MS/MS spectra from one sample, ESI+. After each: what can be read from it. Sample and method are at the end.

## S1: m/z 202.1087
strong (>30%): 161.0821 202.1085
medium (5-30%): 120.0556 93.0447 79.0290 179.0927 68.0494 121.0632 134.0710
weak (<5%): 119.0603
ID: Ion formula C10H12N5+; adduct and structure open. Observed at 577 s.
Annotated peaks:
68.0494 C4H6N+ (loss of C6H6N4)
79.0290 C4H3N2+ (loss of C6H9N3)
93.0447 C5H5N2+ (loss of C5H7N3)
119.0603 C7H7N2+ (loss of C3H5N3)
120.0556 C6H6N3+ (loss of C4H6N2)
134.0710 C7H8N3+ (loss of C3H4N2)
161.0821 C8H9N4+ (loss of C2H3N)
202.1085 C10H12N5+ (precursor)

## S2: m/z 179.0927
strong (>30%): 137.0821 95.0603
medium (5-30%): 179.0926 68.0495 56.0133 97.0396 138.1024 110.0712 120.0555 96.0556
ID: Ion formula C8H11N4O+; adduct and structure open. Observed at 577 s.
Annotated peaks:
56.0133 C2H2NO+ (loss of C6H9N3)
68.0495 C4H6N+ (loss of C4H5N3O)
95.0603 C5H7N2+ (loss of C3H4N2O)
96.0556 C4H6N3+ (loss of C4H5NO)
97.0396 C4H5N2O+ (loss of C4H6N2)
110.0712 C5H8N3+ (loss of C3H3NO)
120.0555 C6H6N3+ (loss of C2H5NO)
137.0821 C6H9N4+ (loss of C2H2O)
179.0926 C8H11N4O+ (precursor)

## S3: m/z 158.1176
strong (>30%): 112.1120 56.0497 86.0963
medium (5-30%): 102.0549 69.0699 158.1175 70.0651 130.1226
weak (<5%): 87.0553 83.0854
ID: Ion C8H16NO2+, likely [M+H]+ of C8H15NO2; structure open. Observed at 574 s.
Annotated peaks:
56.0497 C3H6N+ (loss of C5H10O2)
69.0699 C5H9+ (loss of C3H7NO2)
70.0651 C4H8N+ (loss of C4H8O2)
86.0963 C5H12N+ (loss of C3H4O2)
102.0549 C4H8NO2+ (loss of C4H8)
112.1120 C7H14N+ (loss of CH2O2)
130.1226 C7H16NO+ (loss of CO)
158.1175 C8H16NO2+ (precursor)
Structure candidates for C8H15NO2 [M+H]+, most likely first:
2-(ethenylamino)-4-methylpentanoic acid, C=CNC(CC(C)C)C(=O)O (0.13)
2-methyl-4-(2-methylpropyl)-1,3-oxazolidin-5-one, CC(C)CC1NC(C)OC1=O (0.04)
something else (0.83)

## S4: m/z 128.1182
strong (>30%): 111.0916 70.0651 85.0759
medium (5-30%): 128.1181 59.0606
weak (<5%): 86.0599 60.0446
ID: Ion formula C6H14N3+; adduct and structure open. Observed at 578 s.
Annotated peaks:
59.0606 C2H7N2+ (loss of C4H7N)
70.0651 C4H8N+ (loss of C2H6N2)
85.0759 C4H9N2+ (loss of C2H5N)
111.0916 C6H11N2+ (loss of NH3)
128.1181 C6H14N3+ (precursor)
Structure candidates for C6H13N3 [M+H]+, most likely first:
2-(2-methyl-4,5-dihydroimidazol-1-yl)ethanamine, CC1=NCCN1CCN (0.10)
something else (0.90)

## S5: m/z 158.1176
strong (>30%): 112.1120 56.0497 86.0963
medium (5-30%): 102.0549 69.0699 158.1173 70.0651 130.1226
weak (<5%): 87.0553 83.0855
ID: Ion C8H16NO2+, likely [M+H]+ of C8H15NO2; structure open. Class: Carboxylic acids and derivatives. Observed at 578 s.
Annotated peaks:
56.0497 C3H6N+ (loss of C5H10O2)
69.0699 C5H9+ (loss of C3H7NO2)
70.0651 C4H8N+ (loss of C4H8O2)
86.0963 C5H12N+ (loss of C3H4O2)
102.0549 C4H8NO2+ (loss of C4H8)
112.1120 C7H14N+ (loss of CH2O2)
130.1226 C7H16NO+ (loss of CO)
158.1173 C8H16NO2+ (precursor)
Structure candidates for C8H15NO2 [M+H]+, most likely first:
2-(ethenylamino)-4-methylpentanoic acid, C=CNC(CC(C)C)C(=O)O (0.13)
2-methyl-4-(2-methylpropyl)-1,3-oxazolidin-5-one, CC(C)CC1NC(C)OC1=O (0.04)
something else (0.83)

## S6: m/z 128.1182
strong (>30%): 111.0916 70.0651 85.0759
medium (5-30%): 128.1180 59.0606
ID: Ion formula C6H14N3+; adduct and structure open. Observed at 574 s.
Annotated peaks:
59.0606 C2H7N2+ (loss of C4H7N)
70.0651 C4H8N+ (loss of C2H6N2)
85.0759 C4H9N2+ (loss of C2H5N)
111.0916 C6H11N2+ (loss of NH3)
128.1180 C6H14N3+ (precursor)
Structure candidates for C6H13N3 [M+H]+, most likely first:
2-(2-methyl-4,5-dihydroimidazol-1-yl)ethanamine, CC1=NCCN1CCN (0.10)
something else (0.90)

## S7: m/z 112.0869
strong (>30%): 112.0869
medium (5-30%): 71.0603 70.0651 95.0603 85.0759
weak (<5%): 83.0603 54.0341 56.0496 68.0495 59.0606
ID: Ion formula C5H10N3+; adduct and structure open. Observed at 575 s.
Annotated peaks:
54.0341 C3H4N+ (loss of C2H6N2)
56.0496 C3H6N+ (loss of C2H4N2)
59.0606 C2H7N2+ (loss of C3H3N)
68.0495 C4H6N+ (loss of CH4N2)
70.0651 C4H8N+ (loss of CH2N2)
71.0603 C3H7N2+ (loss of C2H3N)
83.0603 C4H7N2+ (loss of CH3N)
85.0759 C4H9N2+ (loss of HCN)
95.0603 C5H7N2+ (loss of NH3)
112.0869 C5H10N3+ (precursor)

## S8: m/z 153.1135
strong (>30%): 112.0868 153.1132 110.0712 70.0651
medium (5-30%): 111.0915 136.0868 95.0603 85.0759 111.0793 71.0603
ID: Ion formula C7H13N4+; adduct and structure open. Observed at 578 s.
Annotated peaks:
70.0651 C4H8N+ (loss of C3H5N3)
71.0603 C3H7N2+ (loss of C4H6N2)
85.0759 C4H9N2+ (loss of C3H4N2)
95.0603 C5H7N2+ (loss of C2H6N2)
110.0712 C5H8N3+ (loss of C2H5N)
111.0915 C6H11N2+ (loss of CH2N2)
112.0868 C5H10N3+ (loss of C2H3N)
136.0868 C7H10N3+ (loss of NH3)
153.1132 C7H13N4+ (precursor)

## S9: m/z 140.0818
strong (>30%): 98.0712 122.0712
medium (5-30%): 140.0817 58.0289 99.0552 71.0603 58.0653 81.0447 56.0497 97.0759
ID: Ion C6H10N3O+, likely [M+H]+ of C6H9N3O; structure open. Observed at 578 s.
Annotated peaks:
56.0497 C3H6N+ (loss of C3H4N2O)
58.0289 C2H4NO+ (loss of C4H6N2)
58.0653 C3H8N+ (loss of C3H2N2O)
71.0603 C3H7N2+ (loss of C3H3NO)
81.0447 C4H5N2+ (loss of C2H5NO)
97.0759 C5H9N2+ (loss of HNCO)
98.0712 C4H8N3+ (loss of C2H2O)
99.0552 C4H7N2O+ (loss of C2H3N)
122.0712 C6H8N3+ (loss of H2O)
140.0817 C6H10N3O+ (precursor)

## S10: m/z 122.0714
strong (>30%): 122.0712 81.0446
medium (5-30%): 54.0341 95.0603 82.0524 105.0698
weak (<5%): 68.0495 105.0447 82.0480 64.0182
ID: Ion formula C6H8N3+; adduct and structure open. Observed at 579 s.
Annotated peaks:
54.0341 C3H4N+ (loss of C3H4N2)
68.0495 C4H6N+ (loss of C2H2N2)
81.0446 C4H5N2+ (loss of C2H3N)
95.0603 C5H7N2+ (loss of HCN)
105.0447 C6H5N2+ (loss of NH3)
122.0712 C6H8N3+ (precursor)

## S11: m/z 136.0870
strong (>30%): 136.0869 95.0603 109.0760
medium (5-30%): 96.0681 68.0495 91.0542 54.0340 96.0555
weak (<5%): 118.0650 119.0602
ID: Ion formula C7H10N3+; adduct and structure open. Observed at 577 s.
Annotated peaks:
54.0340 C3H4N+ (loss of C4H6N2)
68.0495 C4H6N+ (loss of C3H4N2)
95.0603 C5H7N2+ (loss of C2H3N)
96.0555 C4H6N3+ (loss of C3H4)
109.0760 C6H9N2+ (loss of HCN)
119.0602 C7H7N2+ (loss of NH3)
136.0869 C7H10N3+ (precursor)

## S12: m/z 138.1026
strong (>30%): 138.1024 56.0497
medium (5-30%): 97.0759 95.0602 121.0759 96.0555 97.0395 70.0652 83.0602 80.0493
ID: Ion formula C7H12N3+; adduct and structure open. Observed at 576 s.
Annotated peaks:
56.0497 C3H6N+ (loss of C4H6N2)
70.0652 C4H8N+ (loss of C3H4N2)
80.0493 C5H6N+ (loss of C2H6N2)
83.0602 C4H7N2+ (loss of C3H5N)
95.0602 C5H7N2+ (loss of C2H5N)
96.0555 C4H6N3+ (loss of C3H6)
97.0759 C5H9N2+ (loss of C2H3N)
121.0759 C7H9N2+ (loss of NH3)
138.1024 C7H12N3+ (precursor)

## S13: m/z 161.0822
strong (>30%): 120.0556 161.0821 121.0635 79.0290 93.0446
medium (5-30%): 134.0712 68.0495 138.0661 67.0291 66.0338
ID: Ion formula C8H9N4+; adduct and structure open. Observed at 579 s.
Annotated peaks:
66.0338 C4H4N+ (loss of C4H5N3)
67.0291 C3H3N2+ (loss of C5H6N2)
68.0495 C4H6N+ (loss of C4H3N3)
79.0290 C4H3N2+ (loss of C4H6N2)
93.0446 C5H5N2+ (loss of C3H4N2)
120.0556 C6H6N3+ (loss of C2H3N)
121.0635 C6H7N3+•
134.0712 C7H8N3+ (loss of HCN)
161.0821 C8H9N4+ (precursor)

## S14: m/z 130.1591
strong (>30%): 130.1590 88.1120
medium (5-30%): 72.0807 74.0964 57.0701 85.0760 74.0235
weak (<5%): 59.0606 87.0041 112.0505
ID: Ion formula C8H20N+; adduct and structure open. Observed at 577 s.
Annotated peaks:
57.0701 C4H9+ (loss of C4H11N)
72.0807 C4H10N+ (loss of C4H10)
74.0964 C4H12N+ (loss of C4H8)
88.1120 C5H14N+ (loss of C3H6)
130.1590 C8H20N+ (precursor)

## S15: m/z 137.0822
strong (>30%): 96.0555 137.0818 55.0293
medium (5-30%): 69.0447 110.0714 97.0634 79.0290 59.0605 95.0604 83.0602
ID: Ion formula C6H9N4+; adduct and structure open. Observed at 576 s.
Annotated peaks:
55.0293 C2H3N2+ (loss of C4H6N2)
59.0605 C2H7N2+ (loss of C4H2N2)
69.0447 C3H5N2+ (loss of C3H4N2)
79.0290 C4H3N2+ (loss of C2H6N2)
83.0602 C4H7N2+ (loss of C2H2N2)
95.0604 C5H7N2+ (loss of CH2N2)
96.0555 C4H6N3+ (loss of C2H3N)
110.0714 C5H8N3+ (loss of HCN)
137.0818 C6H9N4+ (precursor)

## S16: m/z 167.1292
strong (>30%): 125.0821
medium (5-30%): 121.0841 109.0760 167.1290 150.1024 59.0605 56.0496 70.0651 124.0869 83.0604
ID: Ion formula C8H15N4+; adduct and structure open. Observed at 579 s.
Annotated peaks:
56.0496 C3H6N+ (loss of C5H9N3)
59.0605 C2H7N2+ (loss of C6H8N2)
70.0651 C4H8N+ (loss of C4H7N3)
83.0604 C4H7N2+ (loss of C4H8N2)
109.0760 C6H9N2+ (loss of C2H6N2)
124.0869 C6H10N3+ (loss of C2H5N)
125.0821 C5H9N4+ (loss of C3H6)
150.1024 C8H12N3+ (loss of NH3)
167.1290 C8H15N4+ (precursor)

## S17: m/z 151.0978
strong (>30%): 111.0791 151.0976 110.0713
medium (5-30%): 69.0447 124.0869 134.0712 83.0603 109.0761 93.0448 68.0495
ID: Ion formula C7H11N4+; adduct and structure open. Observed at 577 s.
Annotated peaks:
68.0495 C4H6N+ (loss of C3H5N3)
69.0447 C3H5N2+ (loss of C4H6N2)
83.0603 C4H7N2+ (loss of C3H4N2)
93.0448 C5H5N2+ (loss of C2H6N2)
109.0761 C6H9N2+ (loss of CH2N2)
110.0713 C5H8N3+ (loss of C2H3N)
124.0869 C6H10N3+ (loss of HCN)
134.0712 C7H8N3+ (loss of NH3)
151.0976 C7H11N4+ (precursor)

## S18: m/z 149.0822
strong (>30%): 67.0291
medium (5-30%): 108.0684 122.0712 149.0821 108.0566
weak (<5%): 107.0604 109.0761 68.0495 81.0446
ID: Ion formula C7H9N4+; adduct and structure open. Observed at 576 s.
Annotated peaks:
67.0291 C3H3N2+ (loss of C4H6N2)
108.0684 C6H8N2+•
122.0712 C6H8N3+ (loss of HCN)
149.0821 C7H9N4+ (precursor)

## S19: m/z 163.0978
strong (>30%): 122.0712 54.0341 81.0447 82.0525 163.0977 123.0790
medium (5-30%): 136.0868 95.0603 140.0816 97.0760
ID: Ion formula C8H11N4+; adduct and structure open. Observed at 577 s.
Annotated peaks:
54.0341 C3H4N+ (loss of C5H7N3)
81.0447 C4H5N2+ (loss of C4H6N2)
95.0603 C5H7N2+ (loss of C3H4N2)
97.0760 C5H9N2+ (loss of C3H2N2)
122.0712 C6H8N3+ (loss of C2H3N)
123.0790 C6H9N3+•
136.0868 C7H10N3+ (loss of HCN)
163.0977 C8H11N4+ (precursor)

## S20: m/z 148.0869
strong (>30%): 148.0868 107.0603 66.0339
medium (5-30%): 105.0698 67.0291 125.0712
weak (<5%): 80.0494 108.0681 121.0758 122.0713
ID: Ion formula C8H10N3+; adduct and structure open. Observed at 577 s.
Annotated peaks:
66.0339 C4H4N+ (loss of C4H6N2)
67.0291 C3H3N2+ (loss of C5H7N)
80.0494 C5H6N+ (loss of C3H4N2)
107.0603 C6H7N2+ (loss of C2H3N)
148.0868 C8H10N3+ (precursor)

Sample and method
Source: Mus musculus
Mass spectrometer: Q Exactive
Data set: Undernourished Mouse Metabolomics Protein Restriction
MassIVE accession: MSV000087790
